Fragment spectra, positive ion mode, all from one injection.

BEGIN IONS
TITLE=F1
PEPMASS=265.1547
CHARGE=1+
116.071 134 C5H10NO2+
120.082 999 C8H10N+
121.087 320
131.088 87
134.061 93 C8H8NO+
136.063 72
147.087 96
152.969 74
156.096 142
161.990 74
166.087 72 C9H12NO2+ (loss of C5H9NO)
166.134 88
192.068 105
220.061 133
END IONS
Likely formula C14H20N2O3 ([M+H]+, ion C14H21N2O3+). Confidence 0.91. RT 122 s.
Candidates for C14H20N2O3 [M+H]+, with the chance of each: 2-(butylcarbamoylamino)-3-phenylpropanoic acid, CCCCNC(=O)NC(Cc1ccccc1)C(=O)O (0.18); 2-(butan-2-ylcarbamoylamino)-3-phenylpropanoic acid, CCC(C)NC(=O)NC(Cc1ccccc1)C(=O)O (0.04); Phenylalanylvaline, CC(C)C(NC(=O)C(N)Cc1ccccc1)C(=O)O (0.03); other (0.75)

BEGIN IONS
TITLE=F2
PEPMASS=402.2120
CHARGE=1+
123.118 243 C9H15+
130.084 36
143.119 60
145.051 287 C6H9O4+
162.076 122 C6H12NO4+
176.087 48
187.149 78 C14H19+
188.075 39
189.087 54
200.065 40
202.107 999 C9H16NO4+
203.114 109
204.076 51
214.085 36
END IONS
Likely formula C19H31NO8 ([M+H]+, ion C19H32NO8+). Likely class: Carboxylic acids and derivatives. Confidence 0.90. RT 137 s.
Candidates for C19H31NO8 [M+H]+, with the chance of each: CC1(C)CC(OC(=O)CCC(=O)O)CC(C)(C)N1CCOC(=O)CCC(=O)O (in silico) (0.22); other (0.78)

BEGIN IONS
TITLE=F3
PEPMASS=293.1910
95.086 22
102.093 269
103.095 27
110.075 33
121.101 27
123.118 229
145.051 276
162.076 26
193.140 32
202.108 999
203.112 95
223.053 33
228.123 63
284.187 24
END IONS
Not annotated. RT 157 s.

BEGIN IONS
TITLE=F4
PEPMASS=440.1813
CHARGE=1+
178.050 228 C9H8NO3+
179.055 56
203.081 50
213.123 46
218.082 32
220.097 412 C12H14NO3+
221.099 92
244.122 30
257.127 114 C12H19NO5+•
258.129 37
422.171 999 C23H24N3O5+ (loss of H2O)
423.174 202
424.176 43
440.180 522 precursor
END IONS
Composition C23H26N3O6+; not identified further. Confidence 0.97. RT 163 s.

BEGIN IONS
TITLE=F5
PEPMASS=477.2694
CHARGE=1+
116.073 183
136.077 812
137.079 79
215.140 155 C10H19N2O3+
216.125 27
223.159 39
235.144 999 C13H19N2O2+
236.146 148
237.149 31
262.129 34
263.107 26
263.141 424 C14H19N2O3+
264.140 38
293.177 26
END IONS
Likely formula C24H36N4O6 ([M+H]+, ion C24H37N4O6+). Confidence 0.97. RT 169 s.
Candidates for C24H36N4O6 [M+H]+, with the chance of each: CC(C)C(NC(=O)C(N)Cc1ccc(O)cc1)C(=O)NC(C(=O)N1CCCC1C(=O)O)C(C)C (in silico) (0.19); other (0.81)

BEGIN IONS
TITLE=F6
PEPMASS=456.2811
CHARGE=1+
116.072 57
132.085 75
141.102 59
155.119 121 C8H15N2O+
178.086 82 C10H12NO2+
179.094 37
183.113 134 C9H15N2O2+
200.140 999 C9H18N3O2+
201.141 123
211.107 38
228.135 202 C10H18N3O3+
229.154 131
296.116 38
341.220 40
END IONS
Likely formula C21H37N5O6 ([M+H]+, ion C21H38N5O6+). Confidence 0.94. RT 186 s.
Candidates for C21H37N5O6 [M+H]+, with the chance of each: CC(C)CC(NC(=O)C(N)CC(N)=O)C(=O)NC(CC(C)C)C(=O)N1CCCC1C(=O)O (in silico) (0.05); CCC(C)C(NC(=O)C(N)CC(N)=O)C(=O)NC(CC(C)C)C(=O)N1CCCC1C(=O)O (in silico) (0.04); CCC(C)C(NC(=O)C(CC(C)C)NC(=O)C(N)CC(N)=O)C(=O)N1CCCC1C(=O)O (in silico) (0.03); other (0.88)

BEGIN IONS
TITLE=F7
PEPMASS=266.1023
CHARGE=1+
102.094 80
107.085 41 C8H11+
123.047 93
129.071 40 C10H9+
151.041 42
166.050 337 C8H8NO3+
167.054 42
175.076 42 C11H11O2+ (loss of C2H5NO3)
177.052 42
177.096 61
178.050 371 C9H8NO3+ (loss of C4H8O2)
179.062 46
220.097 999 C12H14NO3+ (loss of CH2O2)
221.103 217
END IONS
Likely formula C13H15NO5 ([M+H]+, ion C13H16NO5+). Confidence 0.95. RT 189 s.
Candidates for C13H15NO5 [M+H]+, with the chance of each: CC(C)C(C(=O)O)N1Cc2c(O)cc(O)cc2C1=O (in silico) (0.13); Meyeroguilline A, O=C(O)CCCCN1Cc2c(O)cc(O)cc2C1=O (0.05); CCCC(C(=O)O)N1Cc2c(O)cc(O)cc2C1=O (in silico) (0.04); other (0.78)

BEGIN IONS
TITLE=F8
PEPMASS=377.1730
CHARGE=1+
109.103 36
122.028 113 C3H8NO2S+
127.113 141 C8H15O+
130.050 51 C5H8NO3+
142.035 86 C2H8NO6+
159.085 999 C8H15OS+
160.086 83
161.080 36
178.051 67 C9H8NO3+
188.039 126 C7H10NO3S+
202.122 33
232.096 128
234.044 54 C8H12NO5S+
248.134 40 C11H22NO3S+
END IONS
Likely formula C16H28N2O6S ([M+H]+, ion C16H29N2O6S+). Likely class: Carboxylic acids and derivatives. Confidence 0.97. RT 207 s.
Candidates for C16H28N2O6S [M+H]+, with the chance of each: CCCCCC(=O)CCSCC(NC(=O)CCC(N)C(=O)O)C(=O)O (in silico) (0.19); other (0.81)

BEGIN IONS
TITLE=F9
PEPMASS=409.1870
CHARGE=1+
120.081 261 C8H10N+
132.082 999 C9H10N+
133.087 117
159.092 450 C10H11N2+
169.077 199 C11H9N2+
170.061 238 C11H8NO+
171.093 308 C11H11N2+
187.087 910 C11H11N2O+
188.092 164
198.103 95 C12H12N3+
199.089 173
216.114 780 C12H14N3O+
217.117 94
244.107 155
END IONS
Composition C22H25N4O4+; not identified further. Confidence 0.99. RT 207 s.

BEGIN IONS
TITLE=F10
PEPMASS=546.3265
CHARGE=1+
113.021 90
116.072 100 C5H10NO2+
120.081 148 C8H10N+
133.087 145
143.118 178 C7H15N2O+
199.109 129 C9H15N2O3+
233.165 845 C14H21N2O+
234.164 218 C15H22O2+•
261.121 131 C9H17N4O5+
261.159 999
262.159 146 C19H20N+
318.180 936
319.189 160 C14H27N2O6+
403.274 176
END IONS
Likely formula C28H43N5O6 ([M+H]+, ion C28H44N5O6+). Likely class: Polypeptides. Confidence 0.94. RT 225 s.

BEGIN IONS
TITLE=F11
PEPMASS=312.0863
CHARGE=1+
103.059 149
120.082 209
131.053 90
164.034 208 C8H6NO3+
165.019 741 C8H5O4+
166.018 160
196.078 127 C13H10NO+
202.108 147
220.077 270 C15H10NO+ (loss of C2H4O4)
249.076 139
264.069 124
266.084 999 C16H12NO3+ (loss of CH2O2)
267.090 318
268.093 138
END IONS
Likely formula C17H13NO5 ([M+H]+, ion C17H14NO5+). Confidence 0.90. RT 226 s.

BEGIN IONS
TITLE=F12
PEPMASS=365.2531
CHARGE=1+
103.040 465 C4H7O3+
107.092 120
109.102 999 C8H13+
110.105 207
123.118 268 C9H15+
145.057 87
147.065 73 C6H11O4+
165.164 72 C12H21+
185.111 97
202.106 109
213.125 79
274.178 75
317.135 82
363.202 93
END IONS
Likely formula C18H36O7 ([M+H]+, ion C18H37O7+). This ion alone may not settle the call. Confidence 0.93. RT 229 s.

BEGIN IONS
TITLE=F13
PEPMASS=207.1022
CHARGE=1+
95.050 60 C6H7O+
105.073 181
106.072 54
107.048 52 C7H7O+
109.030 999 C6H5O2+ (loss of C6H10O)
110.033 79
121.064 92 C8H9O+ (loss of C4H6O2)
122.069 46
123.046 140
123.120 43
128.064 76
132.054 51
151.040 120 C8H7O3+ (loss of C4H8)
161.092 82
END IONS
Composition C12H15O3+; not identified further. Confidence 0.99. RT 244 s.

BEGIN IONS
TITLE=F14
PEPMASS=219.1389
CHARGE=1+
107.050 174 C7H7O+
121.066 341 C8H9O+ (loss of C6H10O)
122.067 116
131.087 114
135.048 259
135.083 98
149.059 743 C9H9O2+ (loss of C5H10)
149.096 196 C10H13O+ (loss of C4H6O)
153.055 105
159.081 120 C11H11O+ (loss of C3H8O)
163.078 155
164.083 560 C10H12O2+•
177.092 999 C11H13O2+ (loss of C3H6)
191.109 121
END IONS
Composition C14H19O2+; not identified further. Confidence 0.98. RT 289 s.
Candidates, with the chance of each: 2,2,7,7-tetramethyl-3,6-dihydrofuro[3,2-g][1]benzofuran, CC1(C)Cc2ccc3c(c2O1)OC(C)(C)C3 as [M+H]+ (0.23); 2,2-dimethyl-7-(2-methylprop-2-enoxy)-3H-1-benzofuran, C=C(C)COc1cccc2c1OC(C)(C)C2 as [M+H]+ (0.05); CC(C)(O)COc1cccc2c1OC(C)(C)C2 as [M+H-H2O]+ (0.04); 3,7-dimethyl-2,3,4,7,8,9-hexahydropyrano[2,3-g]chromene, CC1COc2cc3c(cc2C1)OC(C)CC3 as [M+H]+ (0.03); other (0.65)

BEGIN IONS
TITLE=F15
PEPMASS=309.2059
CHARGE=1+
95.088 195
123.044 207 C7H7O2+
141.092 238 C8H13O2+
147.119 215
149.096 230 C10H13O+
151.112 954 C10H15O+
175.111 315 C12H15O+
177.090 261
179.106 623 C11H15O2+
185.098 447
193.122 999 C12H17O2+
209.132 207 C16H17+
245.189 442 C17H25O+ (loss of CH2O2 + H2O)
291.204 335
END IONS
Composition C18H29O4+; not identified further. Confidence 1.00. RT 333 s.

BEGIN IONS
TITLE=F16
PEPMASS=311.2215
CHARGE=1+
95.050 65 C6H7O+
107.090 75
120.097 73
123.087 69
125.099 134
133.102 78 C10H13+
145.049 104
147.117 79 C11H15+
164.120 67
175.111 157
237.159 88
275.198 95
293.211 999 C18H29O3+ (loss of H2O)
294.209 219
END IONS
Likely formula C18H30O4 ([M+H]+, ion C18H31O4+). Confidence 0.92. RT 351 s.

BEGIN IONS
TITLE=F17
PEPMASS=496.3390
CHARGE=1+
104.109 135
125.002 27
184.074 999 C5H15NO4P+
185.082 52 C9H13O4+
247.097 29
313.272 35
325.212 37
353.205 31
371.218 37
372.225 31
478.328 25
496.340 33 precursor
END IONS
Composition C24H51NO7P+; not identified further. Confidence 0.99. RT 363 s.

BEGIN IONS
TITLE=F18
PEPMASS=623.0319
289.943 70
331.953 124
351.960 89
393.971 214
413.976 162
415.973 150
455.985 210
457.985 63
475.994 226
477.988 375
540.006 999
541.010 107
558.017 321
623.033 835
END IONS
No confident match or formula. RT 396 s.

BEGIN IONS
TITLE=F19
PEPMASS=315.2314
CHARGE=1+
107.087 598 C8H11+
119.089 318
121.102 293 C9H13+
131.086 386 C10H11+
135.119 296
145.066 219 C10H9O+
145.103 222 C11H13+
147.118 466 C11H15+
149.134 816 C11H17+
157.102 231 C12H13+
185.133 310 C14H17+
191.107 295 C12H15O2+
199.150 227 C15H19+
315.233 999 precursor
END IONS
Composition C21H31O2+; not identified further. Confidence 0.99. RT 439 s.

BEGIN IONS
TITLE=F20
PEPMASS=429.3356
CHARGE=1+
107.087 146 C8H11+
145.102 251 C11H13+
157.103 141 C12H13+
159.120 162
161.133 136 C12H17+
173.097 616 C12H13O+
175.113 266 C12H15O+
185.134 143 C14H17+
191.109 999 C12H15O2+
241.197 314 C18H25+
269.193 177
365.282 134
393.314 182 C28H41O+ (loss of 2 H2O)
411.327 141 C28H43O2+ (loss of H2O)
END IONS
Composition C28H45O3+; not identified further. Confidence 1.00. RT 447 s.

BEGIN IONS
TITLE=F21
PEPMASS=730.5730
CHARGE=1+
135.117 54 C10H15+
149.131 63
184.074 590 C5H15NO4P+
265.254 91 C18H33O+
294.313 72
307.294 83
339.289 999 C21H39O3+
340.293 262
392.291 144 C20H43NO4P+
587.507 55 C38H67O4+
589.558 153 C39H73O3+
590.561 89
591.582 98
592.574 55
END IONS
Composition C41H81NO7P+; not identified further. Likely class: Glycerophospholipids. Confidence 0.99. RT 451 s.

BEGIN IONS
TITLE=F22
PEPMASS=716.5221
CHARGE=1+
109.103 33
123.119 30
184.073 67 C5H15NO4P+
239.236 71 C16H31O+
263.237 76 C18H31O+
264.238 33
282.278 63
306.280 58 C20H36NO+
313.271 52
337.272 53
575.503 999 C37H67O4+
576.507 429
577.509 103
599.502 45
END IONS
Composition C39H75NO8P+; not identified further. Likely class: Glycerophospholipids. Confidence 1.00. RT 457 s.

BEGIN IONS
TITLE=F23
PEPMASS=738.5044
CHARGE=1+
120.968 350
164.009 999 C2H8NNaO4P+
184.075 98
263.233 79
439.222 105 C21H37NaO6P+
575.503 370
576.508 135
597.485 569 C37H66NaO4+
598.485 196
599.498 142
601.517 121 C37H70NaO4+
695.463 206 C37H69NaO8P+ (loss of C2H5N)
696.462 92 C36H68NNaO8P+ (loss of C3H6)
738.500 217 precursor
END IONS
Composition C39H74NNaO8P+; not identified further. Confidence 0.98. RT 474 s.

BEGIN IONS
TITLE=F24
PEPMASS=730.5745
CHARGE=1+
109.101 50 C8H13+
121.105 48
149.132 53
184.074 324 C5H15NO4P+
294.314 72
307.303 78
308.298 85
339.290 999 C21H39O3+
340.291 211
392.290 95
573.494 75
589.552 207
590.558 130
591.566 96
END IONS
Composition C41H81NO7P+; not identified further. Confidence 0.99. RT 492 s.

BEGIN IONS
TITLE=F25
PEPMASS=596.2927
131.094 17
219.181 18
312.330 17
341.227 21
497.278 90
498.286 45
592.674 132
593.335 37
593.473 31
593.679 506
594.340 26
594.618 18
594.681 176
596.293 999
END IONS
Unassigned. RT 494 s.

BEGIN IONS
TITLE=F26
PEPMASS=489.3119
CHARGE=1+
147.117 40
189.031 39
265.062 564 C13H14O4P+
266.066 94
321.124 939 C17H22O4P+
322.127 180
377.188 999 C21H30O4P+
378.190 210
379.200 24
433.252 143 C25H38O4P+ (loss of C4H8)
434.255 24
END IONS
Likely formula C29H45O4P ([M+H]+, ion C29H46O4P+). Likely class: Organic phosphoric acids and derivatives. Confidence 0.96. RT 512 s.
Candidates for C29H45O4P [M+H]+, with the chance of each: bis(2,4-ditert-butylphenyl) methyl phosphate, COP(=O)(Oc1ccc(C(C)(C)C)cc1C(C)(C)C)Oc1ccc(C(C)(C)C)cc1C(C)(C)C (0.30); Cc1cc(C(C)(C)C)c(OP(=O)(O)Oc2ccc(C(C)(C)C)cc2C(C)(C)C)c(C(C)(C)C)c1 (in silico) (0.08); other (0.62)

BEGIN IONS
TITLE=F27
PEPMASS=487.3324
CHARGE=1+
187.049 29
228.234 29
263.084 238 C14H16O3P+
264.085 39
319.145 636 C18H24O3P+
320.148 130
375.158 27
375.208 999 C22H32O3P+
376.214 176
377.205 39
431.273 111 C26H40O3P+ (loss of C4H8)
432.279 47
485.404 29
487.339 30 precursor
END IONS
Likely formula C30H47O3P ([M+H]+, ion C30H48O3P+). Confidence 0.94. RT 518 s.
Candidates for C30H47O3P [M+H]+, with the chance of each: CCP(=O)(Oc1ccc(C(C)(C)C)cc1C(C)(C)C)Oc1ccc(C(C)(C)C)cc1C(C)(C)C (in silico) (0.08); bis(2,4-ditert-butyl-6-methylphenyl) hydrogen phosphite, Cc1cc(C(C)(C)C)cc(C(C)(C)C)c1OP(O)Oc1c(C)cc(C(C)(C)C)cc1C(C)(C)C (0.06); bis(2,4-ditert-butylphenyl) ethyl phosphite, CCOP(Oc1ccc(C(C)(C)C)cc1C(C)(C)C)Oc1ccc(C(C)(C)C)cc1C(C)(C)C (0.04); bis(2,6-ditert-butyl-4-methylphenyl) hydrogen phosphite, Cc1cc(C(C)(C)C)c(OP(O)Oc2c(C(C)(C)C)cc(C)cc2C(C)(C)C)c(C(C)(C)C)c1 (0.04); other (0.78)

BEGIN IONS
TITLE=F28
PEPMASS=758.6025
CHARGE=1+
164.011 37
184.073 999 C5H15NO4P+
185.076 36
263.237 37
313.275 22
337.270 78
340.391 34
350.267 36
575.500 255
576.508 81
597.491 26
617.585 176
618.591 81
619.463 33
END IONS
Composition C43H85NO7P+; not identified further. Likely class: Glycerophospholipids. Confidence 0.99. RT 525 s.

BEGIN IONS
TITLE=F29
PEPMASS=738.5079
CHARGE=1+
105.072 51
109.104 47
123.120 58
147.116 52
149.134 85 C11H17+
164.006 77
175.148 45 C13H19+
177.164 48 C13H21+
261.216 72
263.233 76
306.278 51
597.487 999
598.489 398
599.490 101
END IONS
phosphatidylethanolamine; PE 36:5; C41H72NO8P; [M+H]+. RT 526 s.

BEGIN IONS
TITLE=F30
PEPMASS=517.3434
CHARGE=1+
121.027 34
149.062 27
251.046 747 C12H12O4P+
252.049 94
253.047 35
307.109 937 C16H20O4P+
308.114 102
309.107 67
363.172 999 C20H28O4P+
364.174 217
365.176 52
419.231 96
456.377 48
498.428 30
END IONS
Likely formula C31H49O4P ([M+H]+, ion C31H50O4P+). Likely class: Organic phosphoric acids and derivatives. Confidence 0.93. RT 533 s.
Candidates for C31H49O4P [M+H]+, with the chance of each: CC(C)OP(=O)(Oc1ccc(C(C)(C)C)cc1C(C)(C)C)Oc1ccc(C(C)(C)C)cc1C(C)(C)C (in silico) (0.14); CCCOP(=O)(Oc1ccc(C(C)(C)C)cc1C(C)(C)C)Oc1ccc(C(C)(C)C)cc1C(C)(C)C (in silico) (0.06); other (0.80)

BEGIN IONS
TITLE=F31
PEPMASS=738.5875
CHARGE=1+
247.239 49
259.242 187 C19H31+
260.245 58
276.269 999 C19H34N+
277.274 277
294.277 122
300.288 160
397.346 45 C28H45O+
558.504 65 C40H64N+
559.526 58 C41H67+
560.534 72
576.524 49 C33H70NO6+
647.424 248
648.427 84
END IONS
Composition C43H80NO8+; not identified further. Likely class: Sphingolipids. Confidence 0.98. RT 557 s.

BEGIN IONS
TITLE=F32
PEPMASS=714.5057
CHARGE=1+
107.087 59 C8H11+
109.104 122
123.117 73 C9H15+
137.132 61 C10H17+
163.149 78 C12H19+
219.219 67
237.226 108
239.242 63
263.241 73
264.236 54
497.274 255
573.488 999 C37H65O4+
574.488 349 C36H64NO4+
575.497 262
END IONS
phosphatidylethanolamine; PE 34:3; C39H72NO8P; [M+H]+. RT 562 s.

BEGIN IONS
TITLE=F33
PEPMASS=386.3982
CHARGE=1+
282.315 961 C19H40N+
283.319 182
284.332 967 C19H42N+
285.335 212
296.331 25
300.326 999 C19H42NO+ (loss of C5H10O)
301.331 200
338.378 48 C23H48N+ (loss of CH4O2)
368.388 253 C24H50NO+ (loss of H2O)
369.396 40
END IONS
Likely formula C24H51NO2 ([M+H]+, ion C24H52NO2+). Confidence 0.72. RT 562 s.

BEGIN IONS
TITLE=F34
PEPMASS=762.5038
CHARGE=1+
120.966 289
135.120 60
146.000 65 C4H5NO3P+
164.010 999 C2H8NNaO4P+
184.075 102
263.236 71 C16H32NaO+
439.216 102
599.501 468
600.510 173
621.486 527 C39H66NaO4+
622.488 257
719.465 211 C39H69NaO8P+ (loss of C2H5N)
720.461 77 C38H68NNaO8P+ (loss of C3H6)
762.506 233 precursor
END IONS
Composition C41H74NNaO8P+; not identified further. Likely class: Glycerophospholipids. Confidence 0.95. RT 594 s.

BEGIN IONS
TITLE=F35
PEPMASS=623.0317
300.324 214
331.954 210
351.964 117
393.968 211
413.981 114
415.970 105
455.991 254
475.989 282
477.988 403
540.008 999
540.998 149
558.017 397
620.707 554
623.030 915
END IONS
No annotation. RT 594 s.

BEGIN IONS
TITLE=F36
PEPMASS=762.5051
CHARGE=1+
120.966 244
164.009 999 C2H8NNaO4P+
184.074 352
263.240 97
439.226 130
599.505 286
600.519 145
621.488 300
622.492 144
690.638 180
691.637 125
719.471 339
720.461 218 C38H68NNaO8P+ (loss of C3H6)
762.495 186
END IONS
Composition C41H74NNaO8P+; not identified further. Likely class: Glycerophospholipids. Confidence 0.95. RT 631 s.

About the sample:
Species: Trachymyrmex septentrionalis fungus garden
MS platform: maXis
Study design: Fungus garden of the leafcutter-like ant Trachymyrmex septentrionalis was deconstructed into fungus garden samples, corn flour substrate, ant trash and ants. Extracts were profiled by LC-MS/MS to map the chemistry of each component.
Material: fungus garden
Extract: dichloromethane:methanol 2:1
Method: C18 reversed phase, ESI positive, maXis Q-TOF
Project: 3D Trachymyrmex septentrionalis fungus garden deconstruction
